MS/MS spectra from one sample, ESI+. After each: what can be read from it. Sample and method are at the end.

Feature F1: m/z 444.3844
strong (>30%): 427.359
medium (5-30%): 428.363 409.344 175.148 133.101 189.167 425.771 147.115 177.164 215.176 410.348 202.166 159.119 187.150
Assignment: The ion is C29H50NO2+. RT = 584 s.
Assigned peaks: 427.359 C29H47O2+ (loss of NH3) | 409.344 C29H45O+ (loss of H2O + NH3) | 177.164 C13H21+ | 175.148 C13H19+ | 133.101 C10H13+

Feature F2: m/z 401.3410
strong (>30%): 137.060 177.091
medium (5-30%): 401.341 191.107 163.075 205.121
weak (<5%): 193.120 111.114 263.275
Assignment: The ion is C27H45O2+. Likely class: Prenol lipids. RT = 599 s.
Assigned peaks: 401.341 C27H45O2+ (precursor) | 263.275 C19H35+ | 205.121 C13H17O2+ | 191.107 C12H15O2+ | 177.091 C11H13O2+ | 163.075 C10H11O2+ | 137.060 C8H9O2+
Chance of each structure for C27H44O2 [M+H]+: CC(=CCCC1(C)CCc2cc(O)cc(C)c2O1)CCCC(C)CCCC(C)C 0.30 | other 0.70

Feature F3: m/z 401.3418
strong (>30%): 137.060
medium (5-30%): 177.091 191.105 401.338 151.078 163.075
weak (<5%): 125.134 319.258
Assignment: The ion is C27H45O2+. Likely class: Prenol lipids. RT = 600 s.
Assigned peaks: 401.338 C27H45O2+ (precursor) | 191.105 C12H15O2+ | 177.091 C11H13O2+ | 163.075 C10H11O2+ | 137.060 C8H9O2+
Chance of each structure for C27H44O2 [M+H]+: CC(=CCCC1(C)CCc2cc(O)cc(C)c2O1)CCCC(C)CCCC(C)C 0.30 | other 0.70

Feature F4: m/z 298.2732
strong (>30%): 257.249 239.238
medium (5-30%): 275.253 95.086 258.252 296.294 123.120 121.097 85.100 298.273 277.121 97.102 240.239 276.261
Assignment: The ion is C18H36NO2+. RT = 602 s.
Assigned peaks: 298.273 C18H36NO2+ (precursor) | 257.249 C16H33O2+ (loss of C2H3N) | 239.238 C16H31O+ (loss of C2H5NO) | 97.102 C7H13+ | 95.086 C7H11+ | 85.100 C6H13+

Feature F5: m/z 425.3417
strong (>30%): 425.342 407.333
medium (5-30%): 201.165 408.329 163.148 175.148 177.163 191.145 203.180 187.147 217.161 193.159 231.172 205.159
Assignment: The ion is C29H45O2+. RT = 608 s.
Assigned peaks: 425.342 C29H45O2+ (precursor) | 407.333 C29H43O+ (loss of H2O) | 205.159 C14H21O+ | 203.180 C15H23+ | 201.165 C15H21+ | 193.159 C13H21O+ | 187.147 C14H19+ | 177.163 C13H21+ | 175.148 C13H19+ | 163.148 C12H19+

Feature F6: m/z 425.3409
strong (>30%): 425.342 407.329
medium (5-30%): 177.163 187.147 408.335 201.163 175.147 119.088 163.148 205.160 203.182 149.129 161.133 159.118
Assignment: The ion is C29H45O2+. RT = 609 s.
Assigned peaks: 425.342 C29H45O2+ (precursor) | 407.329 C29H43O+ (loss of H2O) | 205.160 C14H21O+ | 201.163 C15H21+ | 187.147 C14H19+ | 177.163 C13H21+ | 163.148 C12H19+ | 161.133 C12H17+

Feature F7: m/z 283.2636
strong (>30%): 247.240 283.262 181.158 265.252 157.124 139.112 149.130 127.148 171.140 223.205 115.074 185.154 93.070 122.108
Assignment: The ion is C18H35O2+. RT = 616 s.
Assigned peaks: 283.262 C18H35O2+ (precursor) | 265.252 C18H33O+ (loss of H2O) | 247.240 C18H31+ (loss of 2 H2O) | 223.205 C15H27O+ (loss of C3H8O) | 185.154 C11H21O2+ (loss of C7H14) | 181.158 C12H21O+ | 139.112 C9H15O+ | 127.148 C9H19+ | 115.074 C6H11O2+ | 93.070 C7H9+

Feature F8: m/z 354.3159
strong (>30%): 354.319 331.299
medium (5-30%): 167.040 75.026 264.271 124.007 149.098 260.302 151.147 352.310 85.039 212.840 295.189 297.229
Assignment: No confident match or formula. RT = 620 s

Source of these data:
Species: Mus musculus
Mass spectrometer: Bruker impact HD (Q-TOF)
This injection: time: embryonic day 17.5; material: cecum
Title: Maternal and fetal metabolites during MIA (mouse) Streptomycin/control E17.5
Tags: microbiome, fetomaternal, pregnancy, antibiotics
